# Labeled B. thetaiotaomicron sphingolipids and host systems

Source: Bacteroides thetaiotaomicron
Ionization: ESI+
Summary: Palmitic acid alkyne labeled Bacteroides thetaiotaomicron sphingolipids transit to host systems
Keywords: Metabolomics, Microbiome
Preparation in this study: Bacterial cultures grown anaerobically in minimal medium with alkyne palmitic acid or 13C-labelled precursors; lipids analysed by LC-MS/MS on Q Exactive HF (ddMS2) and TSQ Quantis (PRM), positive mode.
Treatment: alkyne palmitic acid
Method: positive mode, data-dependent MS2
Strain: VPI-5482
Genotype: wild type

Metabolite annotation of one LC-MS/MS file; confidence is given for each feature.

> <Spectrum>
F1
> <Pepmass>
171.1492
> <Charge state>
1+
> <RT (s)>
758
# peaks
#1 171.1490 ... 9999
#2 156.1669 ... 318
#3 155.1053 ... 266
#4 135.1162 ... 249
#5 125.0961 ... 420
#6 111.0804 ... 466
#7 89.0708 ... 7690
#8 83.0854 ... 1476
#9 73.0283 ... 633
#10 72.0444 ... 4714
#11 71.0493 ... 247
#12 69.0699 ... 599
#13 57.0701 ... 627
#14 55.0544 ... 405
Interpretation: Fragment formulas: 111.0804 C7H11O+, 89.0708 C3H9N2O+, 83.0854 C6H11+, 72.0444 C3H6NO+, 69.0699 C5H9+, 57.0701 C4H9+. Likely formula C9H18N2O ([M+H]+, ion C9H19N2O+).
Possible structures for C9H18N2O [M+H]+ (probability): 0.36 3-Cyclohexyl-1,1-dimethylurea, CN(C)C(=O)NC1CCCCC1; 0.64 none of these

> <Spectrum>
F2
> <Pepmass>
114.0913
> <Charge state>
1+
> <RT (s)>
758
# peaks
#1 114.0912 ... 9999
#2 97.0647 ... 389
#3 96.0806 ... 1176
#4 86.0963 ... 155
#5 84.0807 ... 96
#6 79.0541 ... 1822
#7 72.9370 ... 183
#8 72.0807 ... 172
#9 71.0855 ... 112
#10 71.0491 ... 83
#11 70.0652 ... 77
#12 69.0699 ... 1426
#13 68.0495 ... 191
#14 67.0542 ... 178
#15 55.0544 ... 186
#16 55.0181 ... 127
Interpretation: Peaks explained: 97.0647 C6H9O+, 96.0806 C6H10N+, 79.0541 C6H7+, 69.0699 C5H9+. The ion is C6H12NO+.

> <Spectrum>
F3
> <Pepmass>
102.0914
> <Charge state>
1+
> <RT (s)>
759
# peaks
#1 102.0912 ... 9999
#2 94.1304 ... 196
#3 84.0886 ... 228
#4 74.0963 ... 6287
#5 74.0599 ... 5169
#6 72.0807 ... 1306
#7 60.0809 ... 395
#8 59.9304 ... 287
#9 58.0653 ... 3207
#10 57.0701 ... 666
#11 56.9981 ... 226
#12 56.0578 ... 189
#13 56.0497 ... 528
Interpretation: Assigned ions: 74.0963 C4H12N+, 74.0599 C3H8NO+, 58.0653 C3H8N+. The ion is C5H12NO+. Possibly formed in the source.

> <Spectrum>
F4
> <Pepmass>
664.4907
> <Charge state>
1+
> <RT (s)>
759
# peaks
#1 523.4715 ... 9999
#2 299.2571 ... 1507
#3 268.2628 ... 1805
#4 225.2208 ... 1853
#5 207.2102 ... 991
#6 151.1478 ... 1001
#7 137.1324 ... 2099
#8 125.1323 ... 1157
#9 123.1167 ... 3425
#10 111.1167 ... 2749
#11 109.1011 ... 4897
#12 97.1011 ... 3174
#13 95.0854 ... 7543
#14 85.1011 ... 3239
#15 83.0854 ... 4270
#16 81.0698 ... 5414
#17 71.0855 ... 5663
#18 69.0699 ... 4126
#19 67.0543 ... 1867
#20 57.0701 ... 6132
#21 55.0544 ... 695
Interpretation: Peaks explained: 523.4715 C33H63O4+, 95.0854 C7H11+, 71.0855 C5H11+, 57.0701 C4H9+. Level 3: PE 30:0 | C35H70NO8P | [M+H]+.

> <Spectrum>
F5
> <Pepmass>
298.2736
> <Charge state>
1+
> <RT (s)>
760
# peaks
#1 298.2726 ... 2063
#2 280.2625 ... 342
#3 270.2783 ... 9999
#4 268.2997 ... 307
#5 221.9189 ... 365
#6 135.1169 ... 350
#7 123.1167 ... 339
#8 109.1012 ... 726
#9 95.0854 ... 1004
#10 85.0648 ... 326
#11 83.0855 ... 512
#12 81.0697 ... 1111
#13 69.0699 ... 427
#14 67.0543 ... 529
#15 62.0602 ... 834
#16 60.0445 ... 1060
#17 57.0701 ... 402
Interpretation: Main product ions: 270.2783 C17H36NO+, 81.0697 C6H9+, 60.0445 C2H6NO+. The ion is C18H36NO2+.

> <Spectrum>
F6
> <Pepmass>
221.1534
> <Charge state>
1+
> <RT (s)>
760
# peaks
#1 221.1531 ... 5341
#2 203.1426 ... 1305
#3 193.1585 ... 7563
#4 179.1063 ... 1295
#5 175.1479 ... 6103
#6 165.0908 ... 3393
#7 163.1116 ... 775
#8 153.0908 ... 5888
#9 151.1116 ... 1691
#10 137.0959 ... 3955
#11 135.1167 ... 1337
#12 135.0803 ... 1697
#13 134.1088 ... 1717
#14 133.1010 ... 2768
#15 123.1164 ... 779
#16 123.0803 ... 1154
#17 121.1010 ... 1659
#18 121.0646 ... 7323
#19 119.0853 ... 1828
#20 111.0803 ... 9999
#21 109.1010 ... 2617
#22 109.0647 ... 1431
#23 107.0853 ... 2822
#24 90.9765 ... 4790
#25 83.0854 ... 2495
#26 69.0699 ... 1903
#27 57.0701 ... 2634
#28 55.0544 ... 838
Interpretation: Fragments: 193.1585 C13H21O+, 175.1479 C13H19+, 153.0908 C9H13O2+, 137.0959 C9H13O+, 121.0646 C8H9O+, 111.0803 C7H11O+. The ion is C14H21O2+.

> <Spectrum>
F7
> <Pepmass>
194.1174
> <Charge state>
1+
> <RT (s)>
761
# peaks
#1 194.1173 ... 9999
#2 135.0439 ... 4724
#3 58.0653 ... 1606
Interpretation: Main product ions: 135.0439 C8H7O2+, 58.0653 C3H8N+. The ion is C11H16NO2+.
Possible structures for C11H16NO2 [M]+ (probability): 0.52 (4-carboxyphenyl)methyl-trimethylazanium, C[N+](C)(C)Cc1ccc(C(=O)O)cc1; 0.05 (3-carboxyphenyl)methyl-trimethylazanium, C[N+](C)(C)Cc1cccc(C(=O)O)c1; 0.43 none of these

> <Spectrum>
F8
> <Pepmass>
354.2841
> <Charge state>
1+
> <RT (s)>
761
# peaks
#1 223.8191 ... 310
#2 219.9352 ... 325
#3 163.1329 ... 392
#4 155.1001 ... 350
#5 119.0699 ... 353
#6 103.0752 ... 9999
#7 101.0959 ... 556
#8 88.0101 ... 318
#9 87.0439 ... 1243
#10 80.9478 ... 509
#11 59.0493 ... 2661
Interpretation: Fragments: 103.0752 C5H11O2+, 59.0493 C3H7O+. Likely formula C17H36O6 ([M+NH4]+, ion C17H40NO6+). Class: Organooxygen compounds.
Possible structures for C17H36O6 [M+NH4]+ (probability): 0.38 CCCCOCCOCCOCOCCOCCOCCCC; 0.62 none of these

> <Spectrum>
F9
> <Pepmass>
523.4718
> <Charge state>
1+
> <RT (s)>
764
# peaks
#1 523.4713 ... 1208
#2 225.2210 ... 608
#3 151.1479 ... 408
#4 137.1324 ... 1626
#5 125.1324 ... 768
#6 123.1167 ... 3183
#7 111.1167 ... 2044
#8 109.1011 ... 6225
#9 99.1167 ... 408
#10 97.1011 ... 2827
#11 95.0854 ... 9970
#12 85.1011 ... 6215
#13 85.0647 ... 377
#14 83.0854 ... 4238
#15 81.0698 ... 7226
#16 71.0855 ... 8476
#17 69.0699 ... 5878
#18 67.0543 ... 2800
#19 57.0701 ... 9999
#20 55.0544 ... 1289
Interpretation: Fragments: 109.1011 C8H13+, 95.0854 C7H11+, 85.1011 C6H13+, 81.0698 C6H9+, 71.0855 C5H11+, 57.0701 C4H9+. The ion is C33H63O4+. Class: Glycerolipids.

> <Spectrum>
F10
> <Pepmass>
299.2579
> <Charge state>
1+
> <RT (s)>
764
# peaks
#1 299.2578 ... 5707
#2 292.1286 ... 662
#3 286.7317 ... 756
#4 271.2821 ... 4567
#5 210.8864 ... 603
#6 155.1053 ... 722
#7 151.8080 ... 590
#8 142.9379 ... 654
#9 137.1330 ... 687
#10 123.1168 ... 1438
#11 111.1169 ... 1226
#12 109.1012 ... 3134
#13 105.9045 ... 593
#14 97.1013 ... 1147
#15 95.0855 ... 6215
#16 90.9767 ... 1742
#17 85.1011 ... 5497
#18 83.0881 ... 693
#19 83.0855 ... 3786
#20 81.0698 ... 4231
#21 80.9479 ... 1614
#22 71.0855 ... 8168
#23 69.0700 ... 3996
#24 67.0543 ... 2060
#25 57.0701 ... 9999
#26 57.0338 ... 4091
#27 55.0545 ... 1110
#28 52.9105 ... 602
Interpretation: Main product ions: 71.0855 C5H11+, 57.0701 C4H9+. The ion is C18H35O3+. Class: Glycerolipids.

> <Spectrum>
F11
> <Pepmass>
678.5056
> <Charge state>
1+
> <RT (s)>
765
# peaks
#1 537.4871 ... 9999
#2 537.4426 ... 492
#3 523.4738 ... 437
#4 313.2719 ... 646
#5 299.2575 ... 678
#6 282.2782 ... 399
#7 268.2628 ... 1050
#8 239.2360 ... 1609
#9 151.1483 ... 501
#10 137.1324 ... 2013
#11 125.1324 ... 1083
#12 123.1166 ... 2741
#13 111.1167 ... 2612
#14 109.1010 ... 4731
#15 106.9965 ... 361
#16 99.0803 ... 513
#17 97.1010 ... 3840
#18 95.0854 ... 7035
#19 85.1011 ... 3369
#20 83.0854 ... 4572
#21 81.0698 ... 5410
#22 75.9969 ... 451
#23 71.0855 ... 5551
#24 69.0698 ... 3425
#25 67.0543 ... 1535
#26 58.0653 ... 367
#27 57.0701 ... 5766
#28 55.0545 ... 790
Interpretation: Fragment formulas: 537.4871 C34H65O4+, 95.0854 C7H11+, 57.0701 C4H9+. [M+H]+ of PE 31:0, C36H72NO8P (rule-based lipid annotation). Sum composition; the individual chains are not resolved.

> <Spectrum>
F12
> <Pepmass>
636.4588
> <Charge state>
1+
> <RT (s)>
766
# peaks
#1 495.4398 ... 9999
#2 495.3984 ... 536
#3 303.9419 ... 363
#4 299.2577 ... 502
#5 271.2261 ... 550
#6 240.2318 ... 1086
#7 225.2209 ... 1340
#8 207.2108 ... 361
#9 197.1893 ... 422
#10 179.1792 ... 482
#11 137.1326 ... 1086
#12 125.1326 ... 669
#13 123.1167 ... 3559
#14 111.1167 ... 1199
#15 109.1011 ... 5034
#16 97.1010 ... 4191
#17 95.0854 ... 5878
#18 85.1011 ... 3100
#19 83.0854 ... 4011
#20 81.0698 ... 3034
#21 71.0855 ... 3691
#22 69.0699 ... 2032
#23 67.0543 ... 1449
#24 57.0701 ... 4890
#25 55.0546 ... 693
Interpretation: Main product ions: 495.4398 C31H59O4+, 109.1011 C8H13+, 95.0854 C7H11+, 57.0701 C4H9+. Fragments are those of a phosphatidylethanolamine. Mass fits PE 28:0, C33H66NO8P, as [M+H]+. Only the total of carbons and double bonds is known.

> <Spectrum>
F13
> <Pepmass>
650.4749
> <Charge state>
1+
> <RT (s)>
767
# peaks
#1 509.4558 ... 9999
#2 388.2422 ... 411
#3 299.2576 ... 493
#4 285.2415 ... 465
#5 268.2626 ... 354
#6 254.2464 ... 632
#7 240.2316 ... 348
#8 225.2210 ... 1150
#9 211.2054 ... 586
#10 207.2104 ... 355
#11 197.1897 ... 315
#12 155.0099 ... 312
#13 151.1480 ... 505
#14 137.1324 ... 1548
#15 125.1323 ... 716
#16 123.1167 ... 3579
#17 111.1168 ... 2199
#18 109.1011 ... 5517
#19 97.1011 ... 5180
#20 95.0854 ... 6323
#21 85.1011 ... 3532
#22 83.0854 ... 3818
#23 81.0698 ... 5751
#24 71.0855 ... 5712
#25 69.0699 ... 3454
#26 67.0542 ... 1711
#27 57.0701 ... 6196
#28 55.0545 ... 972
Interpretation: Peaks explained: 509.4558 C32H61O4+, 95.0854 C7H11+. phosphatidylethanolamine; PE 29:0; C34H68NO8P; [M+H]+.

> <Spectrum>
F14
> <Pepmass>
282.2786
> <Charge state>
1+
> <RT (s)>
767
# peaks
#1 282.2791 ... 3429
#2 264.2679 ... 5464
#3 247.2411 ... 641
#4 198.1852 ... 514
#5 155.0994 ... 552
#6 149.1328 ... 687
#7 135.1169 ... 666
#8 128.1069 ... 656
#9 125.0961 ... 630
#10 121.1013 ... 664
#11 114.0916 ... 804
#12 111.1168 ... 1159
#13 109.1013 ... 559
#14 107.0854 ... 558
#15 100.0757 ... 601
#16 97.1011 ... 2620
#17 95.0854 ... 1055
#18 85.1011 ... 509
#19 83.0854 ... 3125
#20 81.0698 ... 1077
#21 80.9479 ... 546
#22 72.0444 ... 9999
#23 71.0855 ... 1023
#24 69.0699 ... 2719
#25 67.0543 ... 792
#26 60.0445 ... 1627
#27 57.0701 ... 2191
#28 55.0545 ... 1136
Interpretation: Fragment formulas: 264.2679 C18H34N+, 72.0444 C3H6NO+. The ion is C18H36NO+. Class: Fatty Acyls.

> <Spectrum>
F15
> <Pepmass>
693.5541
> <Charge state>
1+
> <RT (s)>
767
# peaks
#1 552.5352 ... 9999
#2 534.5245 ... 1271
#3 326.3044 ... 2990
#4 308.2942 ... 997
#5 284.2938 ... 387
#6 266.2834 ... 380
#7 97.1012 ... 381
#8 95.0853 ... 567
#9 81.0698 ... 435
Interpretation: Fragment formulas: 552.5352 C35H70NO3+, 326.3044 C20H40NO2+. Likely formula C37H77N2O7P ([M+H]+, ion C37H78N2O7P+). Class: Organic phosphoric acids and derivatives.

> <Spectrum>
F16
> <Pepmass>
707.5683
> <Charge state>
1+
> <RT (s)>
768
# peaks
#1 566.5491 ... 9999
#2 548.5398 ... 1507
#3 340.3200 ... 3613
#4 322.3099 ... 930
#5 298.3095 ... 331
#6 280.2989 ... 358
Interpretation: Fragment formulas: 566.5491 C36H72NO3+, 340.3200 C21H42NO2+. Likely formula C38H79N2O7P ([M+H]+, ion C38H80N2O7P+). Class: Organic phosphoric acids and derivatives.

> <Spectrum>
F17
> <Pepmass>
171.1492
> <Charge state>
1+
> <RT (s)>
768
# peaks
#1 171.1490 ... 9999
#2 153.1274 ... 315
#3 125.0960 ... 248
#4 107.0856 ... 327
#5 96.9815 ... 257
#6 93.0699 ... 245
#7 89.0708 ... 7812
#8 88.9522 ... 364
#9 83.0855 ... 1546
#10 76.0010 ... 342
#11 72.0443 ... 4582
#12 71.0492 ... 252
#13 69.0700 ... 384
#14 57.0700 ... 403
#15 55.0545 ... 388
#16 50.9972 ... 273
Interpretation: Peaks explained: 89.0708 C3H9N2O+, 72.0443 C3H6NO+. Likely formula C9H18N2O ([M+H]+, ion C9H19N2O+).
Possible structures for C9H18N2O [M+H]+ (probability): 0.24 3-Cyclohexyl-1,1-dimethylurea, CN(C)C(=O)NC1CCCCC1; 0.76 none of these

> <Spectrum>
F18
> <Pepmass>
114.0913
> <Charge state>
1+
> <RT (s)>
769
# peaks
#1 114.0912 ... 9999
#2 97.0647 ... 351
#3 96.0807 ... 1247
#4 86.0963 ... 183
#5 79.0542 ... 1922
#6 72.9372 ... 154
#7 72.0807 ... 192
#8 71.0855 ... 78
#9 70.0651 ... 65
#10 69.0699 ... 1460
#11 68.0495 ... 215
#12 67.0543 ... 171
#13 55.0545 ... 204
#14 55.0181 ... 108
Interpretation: Main product ions: 97.0647 C6H9O+, 96.0807 C6H10N+, 79.0542 C6H7+, 69.0699 C5H9+, 68.0495 C4H6N+, 55.0545 C4H7+. The ion is C6H12NO+. Possibly formed in the source.

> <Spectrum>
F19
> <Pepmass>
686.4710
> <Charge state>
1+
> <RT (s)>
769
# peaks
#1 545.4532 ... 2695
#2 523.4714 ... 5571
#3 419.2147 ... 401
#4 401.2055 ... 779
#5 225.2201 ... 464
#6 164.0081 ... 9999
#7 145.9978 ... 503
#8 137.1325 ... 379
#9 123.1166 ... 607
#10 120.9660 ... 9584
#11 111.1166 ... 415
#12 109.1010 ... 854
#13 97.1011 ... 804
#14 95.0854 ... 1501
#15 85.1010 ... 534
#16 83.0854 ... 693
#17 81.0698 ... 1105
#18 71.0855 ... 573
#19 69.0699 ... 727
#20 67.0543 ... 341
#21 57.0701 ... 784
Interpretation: Assigned ions: 545.4532 C33H62NaO4+, 523.4714 C33H63O4+, 164.0081 C2H8NNaO4P+. Likely formula C35H70NO8P ([M+Na]+, ion C35H70NNaO8P+). Class: Glycerophospholipids.

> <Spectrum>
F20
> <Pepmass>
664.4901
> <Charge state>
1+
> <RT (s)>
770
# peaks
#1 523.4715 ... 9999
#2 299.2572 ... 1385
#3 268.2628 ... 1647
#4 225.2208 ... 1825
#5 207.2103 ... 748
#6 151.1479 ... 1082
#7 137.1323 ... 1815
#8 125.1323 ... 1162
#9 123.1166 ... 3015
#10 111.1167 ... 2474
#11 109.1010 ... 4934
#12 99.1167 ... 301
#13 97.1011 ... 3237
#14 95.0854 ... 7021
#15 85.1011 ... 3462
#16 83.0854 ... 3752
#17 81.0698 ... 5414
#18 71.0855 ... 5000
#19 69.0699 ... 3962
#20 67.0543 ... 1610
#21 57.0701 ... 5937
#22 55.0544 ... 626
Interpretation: Fragments: 523.4715 C33H63O4+, 95.0854 C7H11+, 57.0701 C4H9+. [M+H]+ of PE 30:0, C35H70NO8P (rule-based lipid annotation).

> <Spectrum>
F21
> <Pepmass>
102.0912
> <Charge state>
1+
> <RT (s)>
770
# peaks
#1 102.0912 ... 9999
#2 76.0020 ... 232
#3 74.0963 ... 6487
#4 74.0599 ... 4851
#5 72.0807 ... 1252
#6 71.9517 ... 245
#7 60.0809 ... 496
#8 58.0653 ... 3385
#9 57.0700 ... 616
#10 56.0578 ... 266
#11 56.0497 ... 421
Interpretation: Peaks explained: 74.0963 C4H12N+, 74.0599 C3H8NO+, 58.0653 C3H8N+. The ion is C5H12NO+. Possibly formed in the source.

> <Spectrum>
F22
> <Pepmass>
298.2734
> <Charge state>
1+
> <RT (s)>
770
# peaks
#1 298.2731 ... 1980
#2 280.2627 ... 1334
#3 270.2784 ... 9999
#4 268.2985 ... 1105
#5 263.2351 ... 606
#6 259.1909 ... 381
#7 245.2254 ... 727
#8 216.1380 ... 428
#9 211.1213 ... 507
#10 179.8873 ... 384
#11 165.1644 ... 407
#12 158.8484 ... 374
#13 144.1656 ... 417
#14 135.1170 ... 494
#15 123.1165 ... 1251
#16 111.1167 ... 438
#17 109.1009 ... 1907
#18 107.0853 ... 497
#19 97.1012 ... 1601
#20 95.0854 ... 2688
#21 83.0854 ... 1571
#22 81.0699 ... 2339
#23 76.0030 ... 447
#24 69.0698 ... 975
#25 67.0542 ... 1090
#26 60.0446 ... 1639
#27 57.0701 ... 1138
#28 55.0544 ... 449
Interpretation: Fragments: 270.2784 C17H36NO+, 109.1009 C8H13+, 95.0854 C7H11+, 81.0699 C6H9+. The ion is C18H36NO2+.
